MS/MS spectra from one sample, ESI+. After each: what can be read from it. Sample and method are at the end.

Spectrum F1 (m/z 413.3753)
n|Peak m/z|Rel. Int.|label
1|95.0869|43|C7H11+
2|105.0710|45|C8H9+
3|109.1016|46|C8H13+
4|147.1194|43|
5|159.1160|89|C12H15+
6|173.1306|61|C13H17+
7|177.1263|81|C12H17O+
8|199.1503|47|C15H19+
9|201.1638|60|C15H21+
10|213.1676|67|
11|283.2378|42|
12|395.3702|595|C29H47+ (H2O lost)
13|396.3662|142|
14|413.3761|999|C29H49O+ precursor
Best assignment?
The ion is C29H49O+. Confidence 0.93. Eluted at 473 s.
Chance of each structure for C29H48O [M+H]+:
- 4,4-dimethyl-8,14-cholestadien-3beta-ol, CC(C)CCCC(C)C1CC=C2C3=C(CCC21C)C1(C)CCC(O)C(C)(C)C1CC3 14%
- CC(C)CCCC(C)C1CCC2(C)C3=CCC4C(C)C(O)CCC4(C)C3=CCC12C 3%
- something else 83%

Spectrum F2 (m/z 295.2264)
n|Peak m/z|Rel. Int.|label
1|91.0546|42|C7H7+
2|93.0708|72|C7H9+
3|95.0502|54|C6H7O+
4|105.0727|51|
5|107.0850|81|C8H11+
6|151.1117|102|C10H15O+
7|161.1253|54|
8|165.1263|52|C11H17O+
9|241.1929|58|C18H25+ (3 H2O lost)
10|249.2231|83|C17H29O+ (CH2O2 lost)
11|277.2140|999|C18H29O2+ (H2O lost)
12|278.2238|155|
13|279.2179|51|
14|295.2224|88|
Annotation?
Likely formula C18H30O3 ([M+H]+, ion C18H31O3+). Confidence 0.84. Eluted at 372 s.

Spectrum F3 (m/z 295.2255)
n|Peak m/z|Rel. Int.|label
1|95.0498|53|C6H7O+
2|107.0863|46|C8H11+
3|151.1123|75|C10H15O+
4|231.2057|45|
5|249.2183|52|
6|277.2144|999|C18H29O2+ (H2O lost)
7|278.2180|149|
8|295.2244|141|C18H31O3+ precursor
What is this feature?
Likely formula C18H30O3 ([M+H]+, ion C18H31O3+). Confidence 0.98. Eluted at 368 s.

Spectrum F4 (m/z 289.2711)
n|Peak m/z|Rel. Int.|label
1|85.1013|115|C6H13+
2|89.0580|206|
3|107.0238|43|
4|107.0701|999|C4H11O3+
5|108.0760|45|
6|113.1329|67|C8H17+
7|127.1502|90|
8|183.2150|58|
9|184.2193|52|
10|289.2729|168|C17H37O3+ precursor
Annotation?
Likely formula C17H36O3 ([M+H]+, ion C17H37O3+). Confidence 0.98. Eluted at 416 s.
Chance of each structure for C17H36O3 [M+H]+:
- 2-(2-tridecoxyethoxy)ethanol, CCCCCCCCCCCCCOCCOCCO 39%
- 2-[2-(11-methyldodecoxy)ethoxy]ethanol, CC(C)CCCCCCCCCCOCCOCCO 4%
- something else 57%

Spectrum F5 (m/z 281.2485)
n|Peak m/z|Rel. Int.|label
1|97.0676|138|
2|97.1000|144|C7H13+
3|111.0886|124|
4|125.1332|170|C9H17+
5|151.1192|127|
6|153.1711|151|
7|165.1273|134|C11H17O+
8|175.1503|168|
9|179.1471|111|
10|189.1698|161|
11|245.2260|635|C18H29+ (2 H2O lost)
12|263.1972|116|
13|263.2381|999|C18H31O+ (H2O lost)
14|281.2474|387|C18H33O2+ precursor
What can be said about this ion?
The ion is C18H33O2+. Confidence 0.92. Eluted at 370 s.

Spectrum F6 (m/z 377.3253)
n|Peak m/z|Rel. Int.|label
1|85.0999|56|C6H13+
2|89.0588|63|
3|97.1085|54|
4|107.0709|49|C4H11O3+
5|113.1309|75|C8H17+
6|127.1438|62|
7|133.0893|188|
8|177.0974|61|
9|177.1140|74|
10|183.2102|86|C13H27+
11|195.0685|91|
12|195.1230|929|C8H19O5+
13|196.1293|101|
14|377.3243|999|C21H45O5+ precursor
Best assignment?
Likely formula C21H44O5 ([M+H]+, ion C21H45O5+). Likely class: Organooxygen compounds. Confidence 0.91. Eluted at 398 s.
Chance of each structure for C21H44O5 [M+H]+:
- 2-[2-[2-(2-tridecoxyethoxy)ethoxy]ethoxy]ethanol, CCCCCCCCCCCCCOCCOCCOCCOCCO 38%
- 1-[2-[2-[2-(2-pentoxyethoxy)ethoxy]ethoxy]ethoxy]octane, CCCCCCCCOCCOCCOCCOCCOCCCCC 5%
- 1-[2-[2-[2-(2-hexoxyethoxy)ethoxy]ethoxy]ethoxy]heptane, CCCCCCCOCCOCCOCCOCCOCCCCCC 5%
- 2-[2-[2-(2-tridecan-5-yloxyethoxy)ethoxy]ethoxy]ethanol, CCCCCCCCC(CCCC)OCCOCCOCCOCCO 4%
- 2-[2-[2-(2-tridecan-6-yloxyethoxy)ethoxy]ethoxy]ethanol, CCCCCCCC(CCCCC)OCCOCCOCCOCCO 4%
- something else 44%

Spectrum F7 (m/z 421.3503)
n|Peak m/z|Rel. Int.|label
1|85.1024|37|C6H13+
2|89.0451|38|
3|89.0603|123|
4|113.1311|40|C8H17+
5|133.0861|417|
6|177.1112|140|
7|183.2098|53|C13H27+
8|195.1245|31|C8H19O5+
9|221.1411|72|
10|239.1467|697|C10H23O6+
11|240.1523|66|
12|271.2641|49|
13|272.2638|35|
14|421.3504|999|C23H49O6+ precursor
Which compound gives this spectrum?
Level 3: related to the [M+H]+ ion of Laureth-5, CCCCCCCCCCCCOCCOCCOCCOCCOCCO, with +CH2 (+14.0157 Da). That gives C23H48O6 ([M+H]+). The link is tentative. Eluted at 401 s.

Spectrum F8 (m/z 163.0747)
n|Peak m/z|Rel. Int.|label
1|105.0340|269|C7H5O+ (C3H6O lost)
2|119.0490|118|C8H7O+ (C2H4O lost)
3|121.0979|42|
4|146.8917|16|
5|163.0744|999|C10H11O2+ precursor
What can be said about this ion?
The ion is C10H11O2+. Confidence 1.00. Eluted at 344 s.
Chance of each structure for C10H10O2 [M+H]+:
- Benzoylacetone, CC(=O)CC(=O)c1ccccc1 8%
- Spiro[bicyclo[4.2.0]octa-1,3,5-triene-7,2'-[1,3]dioxolane], c1ccc2c(c1)CC21OCCO1 7%
- Allyl benzoate, C=CCOC(=O)c1ccccc1 4%
- something else 81%

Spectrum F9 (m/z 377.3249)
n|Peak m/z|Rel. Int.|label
1|89.0590|142|
2|113.1334|63|C8H17+
3|133.0877|145|
4|177.1100|78|
5|183.2074|64|
6|195.1227|999|C8H19O5+
7|196.1268|96|
8|377.3229|826|C21H45O5+ precursor
Annotation?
Likely formula C21H44O5 ([M+H]+, ion C21H45O5+). Likely class: Organooxygen compounds. Confidence 0.94. Eluted at 403 s.
Chance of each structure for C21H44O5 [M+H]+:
- 2-[2-[2-(2-tridecoxyethoxy)ethoxy]ethoxy]ethanol, CCCCCCCCCCCCCOCCOCCOCCOCCO 43%
- 2-[2-[2-[2-(11-methyldodecoxy)ethoxy]ethoxy]ethoxy]ethanol, CC(C)CCCCCCCCCCOCCOCCOCCOCCO 5%
- something else 52%

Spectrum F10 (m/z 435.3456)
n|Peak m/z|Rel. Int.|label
1|179.1794|111|C13H23+
2|191.1103|138|
3|219.1395|130|C14H19O2+
4|233.2249|99|C17H29+
5|245.1909|101|C17H25O+
6|246.2236|100|
7|313.2933|117|
8|315.3083|326|C23H39+
9|357.2956|110|
10|357.3225|157|
11|399.3245|481|C27H43O2+ (2 H2O lost)
12|400.3313|151|
13|417.3362|999|C27H45O3+ (H2O lost)
14|418.3388|388|
What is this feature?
The ion is C27H47O4+. Confidence 0.97. Eluted at 444 s.

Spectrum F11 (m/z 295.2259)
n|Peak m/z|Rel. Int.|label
1|123.1166|57|C9H15+
2|151.1108|73|C10H15O+
3|161.1300|40|
4|179.1393|44|
5|277.2153|999|C18H29O2+ (H2O lost)
6|278.2191|172|
7|295.2266|144|C18H31O3+ precursor
What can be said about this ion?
Likely formula C18H30O3 ([M+H]+, ion C18H31O3+). Confidence 0.91. Eluted at 367 s.

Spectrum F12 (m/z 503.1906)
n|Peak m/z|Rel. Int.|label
1|105.0340|98|C7H5O+
2|149.0597|999|C9H9O2+
3|150.0641|78|
4|193.0854|250|C11H13O3+
5|194.0886|41|
6|293.1031|186|C15H17O6+
7|294.1050|52|
8|337.1292|124|C17H21O7+
Annotation?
Likely formula C26H30O10 ([M+H]+, ion C26H31O10+). Likely class: Benzene and substituted derivatives. Confidence 0.99. Eluted at 334 s.
Chance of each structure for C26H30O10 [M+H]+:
- O=C(CCC(=O)OCCOCCOC(=O)c1ccccc1)OCCOCCOC(=O)c1ccccc1 (in silico) 22%
- something else 78%

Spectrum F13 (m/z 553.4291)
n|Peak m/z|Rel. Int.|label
1|85.1018|77|C6H13+
2|89.0595|220|C4H9O2+
3|117.0914|87|C6H13O2+
4|133.0869|626|C6H13O3+
5|134.0885|94|
6|177.1118|435|C8H17O4+
7|183.2116|144|C13H27+
8|221.1397|153|C10H21O5+
9|271.2619|91|C17H35O2+
10|283.1751|92|C12H27O7+
11|315.2893|141|C19H39O3+
12|371.2253|620|C16H35O9+
13|372.2252|100|
14|553.4291|999|C29H61O9+ precursor
Best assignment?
Likely formula C29H60O9 ([M+H]+, ion C29H61O9+). Likely class: Organooxygen compounds. Confidence 0.96. Eluted at 399 s.
Chance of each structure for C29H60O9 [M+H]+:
- CCCCCCCCCCCCCOCCOCCOCCOCCOCCOCCOCCOCCO 36%
- CC(C)CCCCCCCCCCOCCOCCOCCOCCOCCOCCOCCOCCO 5%
- something else 59%

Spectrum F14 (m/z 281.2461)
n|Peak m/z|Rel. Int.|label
1|97.1026|362|C7H13+
2|111.1180|334|C8H15+
3|125.1317|227|C9H17+
4|139.1518|290|
5|149.0240|185|
6|150.0328|215|
7|165.1319|204|
8|179.1775|174|
9|193.1501|263|
10|245.2248|418|C18H29+ (2 H2O lost)
11|246.2360|236|
12|263.2360|999|C18H31O+ (H2O lost)
13|264.2369|190|
14|281.2434|369|
Identity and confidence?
The ion is C18H33O2+. Confidence 1.00. Eluted at 376 s.

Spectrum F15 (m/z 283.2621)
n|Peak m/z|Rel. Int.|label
1|97.0999|113|C7H13+
2|121.1005|145|C9H13+
3|129.0918|121|C7H13O2+
4|149.1315|119|C11H17+
5|153.1239|116|
6|157.1183|127|
7|167.1418|170|C11H19O+
8|177.1653|134|
9|185.1535|211|C11H21O2+ (C7H14 lost)
10|199.1689|132|C12H23O2+ (C6H12 lost)
11|247.2399|572|C18H31+ (2 H2O lost)
12|265.2526|999|C18H33O+ (H2O lost)
13|266.2567|146|
14|283.2634|314|C18H35O2+ precursor
What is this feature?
The ion is C18H35O2+. Confidence 1.00. Eluted at 465 s.

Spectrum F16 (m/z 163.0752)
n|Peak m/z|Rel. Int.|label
1|105.0350|289|C7H5O+ (C3H6O lost)
2|106.0397|58|
3|119.0388|32|
4|120.0519|37|
5|163.0740|999|C10H11O2+ precursor
Identity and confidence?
Likely formula C10H10O2 ([M+H]+, ion C10H11O2+). Confidence 0.90. Eluted at 345 s.
Chance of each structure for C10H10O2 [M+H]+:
- Benzoylacetone, CC(=O)CC(=O)c1ccccc1 38%
- Allyl benzoate, C=CCOC(=O)c1ccccc1 13%
- 1-hexa-1,3,5-triynoxybutan-2-ol, C#CC#CC#COCC(O)CC 9%
- something else 40%

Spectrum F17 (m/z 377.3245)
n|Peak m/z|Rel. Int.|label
1|89.0578|79|
2|107.0700|58|C4H11O3+
3|127.1486|51|C9H19+
4|133.0862|252|
5|177.1115|167|
6|183.2077|57|
7|195.1228|791|C8H19O5+
8|196.1241|110|
9|271.2596|41|
10|377.3240|999|C21H45O5+ precursor
What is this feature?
Likely formula C21H44O5 ([M+H]+, ion C21H45O5+). Likely class: Organooxygen compounds. Confidence 0.92. Eluted at 402 s.
Chance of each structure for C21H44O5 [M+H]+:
- 2-[2-[2-(2-tridecoxyethoxy)ethoxy]ethoxy]ethanol, CCCCCCCCCCCCCOCCOCCOCCOCCO 43%
- 2-[2-[2-[2-(11-methyldodecoxy)ethoxy]ethoxy]ethoxy]ethanol, CC(C)CCCCCCCCCCOCCOCCOCCOCCO 5%
- something else 52%

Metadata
Organism: Homo sapiens
Instrument: maXis
Run details: treatment: decomposition of donor body outdoors; method: reverse phase C18, positive ESI, maXis II; clinical group: deceased; extract: 80% methanol; material: skin swab
Dataset: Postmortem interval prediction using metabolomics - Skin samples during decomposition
